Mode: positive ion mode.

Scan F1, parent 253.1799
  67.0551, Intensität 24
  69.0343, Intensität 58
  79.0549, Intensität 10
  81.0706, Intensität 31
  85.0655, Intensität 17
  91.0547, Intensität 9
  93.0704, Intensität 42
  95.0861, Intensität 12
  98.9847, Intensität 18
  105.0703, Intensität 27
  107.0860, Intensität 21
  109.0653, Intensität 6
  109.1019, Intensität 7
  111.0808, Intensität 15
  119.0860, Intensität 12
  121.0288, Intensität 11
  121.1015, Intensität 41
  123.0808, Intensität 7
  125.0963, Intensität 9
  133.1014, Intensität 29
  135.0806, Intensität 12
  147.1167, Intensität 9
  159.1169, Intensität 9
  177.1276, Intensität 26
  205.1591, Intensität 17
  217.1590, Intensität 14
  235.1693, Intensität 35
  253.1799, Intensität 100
The ion is C15H25O3+. Estimated probability 1.00. Collision energy 27.5.
Peaks: 253.1799 C15H25O3+ precursor | 235.1693 C15H23O2+ loss of H2O | 217.1590 C15H21O+ loss of 2 H2O | 205.1591 C14H21O+ loss of CH4O2 | 177.1276 C12H17O+ loss of C3H8O2 | 159.1169 C12H15+ loss of C3H10O3 | 147.1167 C11H15+ loss of C4H10O3 | 135.0806 C9H11O+ loss of C6H14O2 | 133.1014 C10H13+ loss of C5H12O3 | 125.0963 C8H13O+ loss of C7H12O2 | 123.0808 C8H11O+ loss of C7H14O2 | 121.1015 C9H13+ loss of C6H12O3 | 121.0288 C7H5O2+ loss of C8H20O | 119.0860 C9H11+ loss of C6H14O3 | 111.0808 C7H11O+ loss of C8H14O2 | 109.1019 C8H13+ loss of C7H12O3 | 109.0653 C7H9O+ loss of C8H16O2 | 107.0860 C8H11+ loss of C7H14O3 | 105.0703 C8H9+ loss of C7H16O3 | 95.0861 C7H11+ loss of C8H14O3 | 93.0704 C7H9+ loss of C8H16O3 | 91.0547 C7H7+ loss of C8H18O3 | 85.0655 C5H9O+ loss of C10H16O2 | 81.0706 C6H9+ loss of C9H16O3 | 79.0549 C6H7+ loss of C9H18O3 | 69.0343 C4H5O+ loss of C11H20O2 | 67.0551 C5H7+ loss of C10H18O3

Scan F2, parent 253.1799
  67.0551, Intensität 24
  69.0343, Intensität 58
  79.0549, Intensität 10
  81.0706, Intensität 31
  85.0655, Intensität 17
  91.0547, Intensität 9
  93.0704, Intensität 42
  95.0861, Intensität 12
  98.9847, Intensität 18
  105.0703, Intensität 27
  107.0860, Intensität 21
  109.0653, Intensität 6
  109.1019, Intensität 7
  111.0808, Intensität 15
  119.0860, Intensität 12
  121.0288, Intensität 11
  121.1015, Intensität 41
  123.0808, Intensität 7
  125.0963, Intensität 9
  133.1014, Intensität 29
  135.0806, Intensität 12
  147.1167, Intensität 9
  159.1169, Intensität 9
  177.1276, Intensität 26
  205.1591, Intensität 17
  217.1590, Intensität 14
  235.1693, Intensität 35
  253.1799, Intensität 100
The ion is C15H25O3+. Estimated probability 1.00. Collision energy 27.5.
Peaks: 253.1799 C15H25O3+ precursor | 235.1693 C15H23O2+ loss of H2O | 217.1590 C15H21O+ loss of 2 H2O | 205.1591 C14H21O+ loss of CH4O2 | 177.1276 C12H17O+ loss of C3H8O2 | 159.1169 C12H15+ loss of C3H10O3 | 147.1167 C11H15+ loss of C4H10O3 | 135.0806 C9H11O+ loss of C6H14O2 | 133.1014 C10H13+ loss of C5H12O3 | 125.0963 C8H13O+ loss of C7H12O2 | 123.0808 C8H11O+ loss of C7H14O2 | 121.1015 C9H13+ loss of C6H12O3 | 121.0288 C7H5O2+ loss of C8H20O | 119.0860 C9H11+ loss of C6H14O3 | 111.0808 C7H11O+ loss of C8H14O2 | 109.1019 C8H13+ loss of C7H12O3 | 109.0653 C7H9O+ loss of C8H16O2 | 107.0860 C8H11+ loss of C7H14O3 | 105.0703 C8H9+ loss of C7H16O3 | 95.0861 C7H11+ loss of C8H14O3 | 93.0704 C7H9+ loss of C8H16O3 | 91.0547 C7H7+ loss of C8H18O3 | 85.0655 C5H9O+ loss of C10H16O2 | 81.0706 C6H9+ loss of C9H16O3 | 79.0549 C6H7+ loss of C9H18O3 | 69.0343 C4H5O+ loss of C11H20O2 | 67.0551 C5H7+ loss of C10H18O3

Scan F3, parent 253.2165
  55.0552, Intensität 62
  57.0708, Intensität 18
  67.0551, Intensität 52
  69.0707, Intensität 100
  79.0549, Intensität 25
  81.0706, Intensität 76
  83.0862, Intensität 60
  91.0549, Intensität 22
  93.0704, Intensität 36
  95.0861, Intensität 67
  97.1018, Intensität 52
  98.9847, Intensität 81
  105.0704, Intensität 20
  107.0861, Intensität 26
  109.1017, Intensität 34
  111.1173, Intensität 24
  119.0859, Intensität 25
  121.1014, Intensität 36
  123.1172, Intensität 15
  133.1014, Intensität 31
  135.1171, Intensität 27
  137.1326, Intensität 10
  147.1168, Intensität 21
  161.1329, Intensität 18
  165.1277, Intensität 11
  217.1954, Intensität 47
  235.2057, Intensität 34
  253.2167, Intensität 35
The ion is C16H29O2+. Estimated probability 1.00. Collision energy 27.5.
Peaks: 253.2167 C16H29O2+ precursor | 235.2057 C16H27O+ loss of H2O | 217.1954 C16H25+ loss of 2 H2O | 165.1277 C11H17O+ loss of C5H12O | 137.1326 C10H17+ loss of C6H12O2 | 135.1171 C10H15+ loss of C6H14O2 | 133.1014 C10H13+ loss of C6H16O2 | 123.1172 C9H15+ loss of C7H14O2 | 121.1014 C9H13+ loss of C7H16O2 | 119.0859 C9H11+ loss of C7H18O2 | 111.1173 C8H15+ loss of C8H14O2 | 109.1017 C8H13+ loss of C8H16O2 | 107.0861 C8H11+ loss of C8H18O2 | 105.0704 C8H9+ loss of C8H20O2 | 97.1018 C7H13+ loss of C9H16O2 | 95.0861 C7H11+ loss of C9H18O2 | 93.0704 C7H9+ loss of C9H20O2 | 91.0549 C7H7+ loss of C9H22O2 | 83.0862 C6H11+ loss of C10H18O2 | 81.0706 C6H9+ loss of C10H20O2 | 79.0549 C6H7+ loss of C10H22O2 | 69.0707 C5H9+ loss of C11H20O2 | 67.0551 C5H7+ loss of C11H22O2 | 57.0708 C4H9+ loss of C12H20O2 | 55.0552 C4H7+ loss of C12H22O2

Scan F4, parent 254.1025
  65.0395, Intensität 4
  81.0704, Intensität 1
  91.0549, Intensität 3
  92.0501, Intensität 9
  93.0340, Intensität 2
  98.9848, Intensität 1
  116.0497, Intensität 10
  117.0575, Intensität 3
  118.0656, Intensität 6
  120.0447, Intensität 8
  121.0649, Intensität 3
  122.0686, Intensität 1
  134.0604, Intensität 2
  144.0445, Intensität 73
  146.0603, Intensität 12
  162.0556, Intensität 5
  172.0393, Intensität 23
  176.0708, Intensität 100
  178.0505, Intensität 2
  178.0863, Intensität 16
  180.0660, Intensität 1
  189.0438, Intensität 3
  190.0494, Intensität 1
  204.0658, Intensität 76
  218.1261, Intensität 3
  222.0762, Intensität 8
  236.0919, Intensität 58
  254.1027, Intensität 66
C12H16NO5+; most likely C12H15NO5 as [M+H]+. No structure assigned. Estimated probability 0.87. Collision energy 27.5.
Peaks: 254.1027 C12H16NO5+ precursor | 236.0919 C12H14NO4+ loss of H2O | 222.0762 C11H12NO4+ loss of CH4O | 204.0658 C11H10NO3+ loss of CH6O2 | 178.0863 C10H12NO2+ loss of C2H4O3 | 176.0708 C10H10NO2+ loss of C2H6O3 | 172.0393 C10H6NO2+ loss of C2H10O3 | 162.0556 C9H8NO2+ loss of C3H8O3 | 146.0603 C9H8NO+ loss of C3H8O4 | 144.0445 C9H6NO+ loss of C3H10O4 | 120.0447 C7H6NO+ loss of C5H10O4 | 118.0656 C8H8N+ loss of C4H8O5 | 116.0497 C8H6N+ loss of C4H10O5 | 92.0501 C6H6N+ loss of C6H10O5 | 65.0395 C5H5+ loss of C7H11NO5

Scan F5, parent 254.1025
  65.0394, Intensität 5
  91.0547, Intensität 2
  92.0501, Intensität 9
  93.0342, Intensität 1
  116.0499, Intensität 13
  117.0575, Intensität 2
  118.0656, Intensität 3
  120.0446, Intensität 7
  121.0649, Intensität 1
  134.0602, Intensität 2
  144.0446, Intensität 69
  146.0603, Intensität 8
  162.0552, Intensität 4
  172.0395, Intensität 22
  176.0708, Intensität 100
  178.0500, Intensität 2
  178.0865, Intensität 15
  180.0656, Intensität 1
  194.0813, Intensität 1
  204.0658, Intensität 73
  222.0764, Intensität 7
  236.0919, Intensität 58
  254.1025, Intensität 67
C12H16NO5+; most likely C12H15NO5 as [M+H]+. No structure assigned. Estimated probability 0.87. Collision energy 27.5.
Peaks: 254.1025 C12H16NO5+ precursor | 236.0919 C12H14NO4+ loss of H2O | 222.0764 C11H12NO4+ loss of CH4O | 204.0658 C11H10NO3+ loss of CH6O2 | 178.0865 C10H12NO2+ loss of C2H4O3 | 176.0708 C10H10NO2+ loss of C2H6O3 | 172.0395 C10H6NO2+ loss of C2H10O3 | 162.0552 C9H8NO2+ loss of C3H8O3 | 146.0603 C9H8NO+ loss of C3H8O4 | 144.0446 C9H6NO+ loss of C3H10O4 | 120.0446 C7H6NO+ loss of C5H10O4 | 116.0499 C8H6N+ loss of C4H10O5 | 92.0501 C6H6N+ loss of C6H10O5 | 65.0394 C5H5+ loss of C7H11NO5

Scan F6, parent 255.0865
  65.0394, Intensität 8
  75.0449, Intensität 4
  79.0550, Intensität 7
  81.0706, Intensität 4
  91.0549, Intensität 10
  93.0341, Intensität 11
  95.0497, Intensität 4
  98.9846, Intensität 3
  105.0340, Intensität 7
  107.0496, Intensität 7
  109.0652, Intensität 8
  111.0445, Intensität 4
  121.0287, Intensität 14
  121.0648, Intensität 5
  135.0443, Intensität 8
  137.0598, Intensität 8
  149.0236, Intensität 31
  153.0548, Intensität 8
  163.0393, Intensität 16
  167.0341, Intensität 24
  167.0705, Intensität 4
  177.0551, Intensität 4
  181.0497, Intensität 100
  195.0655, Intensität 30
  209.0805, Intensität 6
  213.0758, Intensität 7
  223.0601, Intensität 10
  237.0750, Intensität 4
C12H15O6+; most likely C12H14O6 as [M+H]+. No structure assigned. Estimated probability 0.82. Collision energy 27.5.
Peaks: 223.0601 C11H11O5+ loss of CH4O | 213.0758 C10H13O5+ loss of C2H2O | 209.0805 C11H13O4+ loss of CH2O2 | 195.0655 C10H11O4+ loss of C2H4O2 | 181.0497 C9H9O4+ loss of C3H6O2 | 167.0705 C9H11O3+ loss of C3H4O3 | 167.0341 C8H7O4+ loss of C4H8O2 | 163.0393 C9H7O3+ loss of C3H8O3 | 153.0548 C8H9O3+ loss of C4H6O3 | 149.0236 C8H5O3+ loss of C4H10O3 | 137.0598 C8H9O2+ loss of C4H6O4 | 135.0443 C8H7O2+ loss of C4H8O4 | 121.0648 C8H9O+ loss of C4H6O5 | 121.0287 C7H5O2+ loss of C5H10O4 | 111.0445 C6H7O2+ loss of C6H8O4 | 109.0652 C7H9O+ loss of C5H6O5 | 107.0496 C7H7O+ loss of C5H8O5 | 105.0340 C7H5O+ loss of C5H10O5 | 93.0341 C6H5O+ loss of C6H10O5 | 91.0549 C7H7+ loss of C5H8O6 | 79.0550 C6H7+ loss of C6H8O6 | 65.0394 C5H5+ loss of C7H10O6

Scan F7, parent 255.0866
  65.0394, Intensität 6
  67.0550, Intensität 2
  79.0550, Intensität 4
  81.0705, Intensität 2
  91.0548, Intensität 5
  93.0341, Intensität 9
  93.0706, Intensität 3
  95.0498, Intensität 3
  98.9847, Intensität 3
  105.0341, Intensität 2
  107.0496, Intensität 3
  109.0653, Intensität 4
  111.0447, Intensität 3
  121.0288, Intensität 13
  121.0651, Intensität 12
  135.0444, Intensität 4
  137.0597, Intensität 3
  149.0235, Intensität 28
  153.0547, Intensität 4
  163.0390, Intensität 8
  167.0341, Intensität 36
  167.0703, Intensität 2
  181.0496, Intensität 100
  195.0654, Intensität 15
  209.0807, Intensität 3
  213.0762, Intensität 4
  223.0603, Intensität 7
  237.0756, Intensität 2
C12H15O6+; most likely C12H14O6 as [M+H]+. No structure assigned. Estimated probability 0.82. Collision energy 27.5.
Peaks: 223.0603 C11H11O5+ loss of CH4O | 213.0762 C10H13O5+ loss of C2H2O | 195.0654 C10H11O4+ loss of C2H4O2 | 181.0496 C9H9O4+ loss of C3H6O2 | 167.0341 C8H7O4+ loss of C4H8O2 | 163.0390 C9H7O3+ loss of C3H8O3 | 153.0547 C8H9O3+ loss of C4H6O3 | 149.0235 C8H5O3+ loss of C4H10O3 | 121.0651 C8H9O+ loss of C4H6O5 | 121.0288 C7H5O2+ loss of C5H10O4 | 93.0341 C6H5O+ loss of C6H10O5 | 91.0548 C7H7+ loss of C5H8O6 | 65.0394 C5H5+ loss of C7H10O6

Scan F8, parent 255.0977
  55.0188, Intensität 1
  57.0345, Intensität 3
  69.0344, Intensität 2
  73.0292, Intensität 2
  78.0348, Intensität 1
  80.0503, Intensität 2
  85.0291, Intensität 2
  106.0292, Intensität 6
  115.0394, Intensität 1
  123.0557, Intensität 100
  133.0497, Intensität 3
[M]+ of Nicotinamide riboside (C11H15N2O5); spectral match. NC(=O)c1ccc[n+](C2OC(CO)C(O)C2O)c1. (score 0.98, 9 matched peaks). Collision energy 27.5.
Peaks: 133.0497 C5H9O4+ (piece *C1OC(CO)C(O)C1O) | 123.0557 C6H7N2O+ loss of C5H8O4 | 115.0394 C5H7O3+ loss of C6H8N2O2 | 106.0292 C6H4NO+ loss of C5H11NO4 | 85.0291 C4H5O2+ loss of C7H10N2O3 | 73.0292 C3H5O2+ loss of C8H10N2O3 | 69.0344 C4H5O+ loss of C7H10N2O4 | 57.0345 C3H5O+ loss of C8H10N2O4 | 55.0188 C3H3O+

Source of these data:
Study organism: Osmanthus fragrans
MS platform: Q Exactive
Study: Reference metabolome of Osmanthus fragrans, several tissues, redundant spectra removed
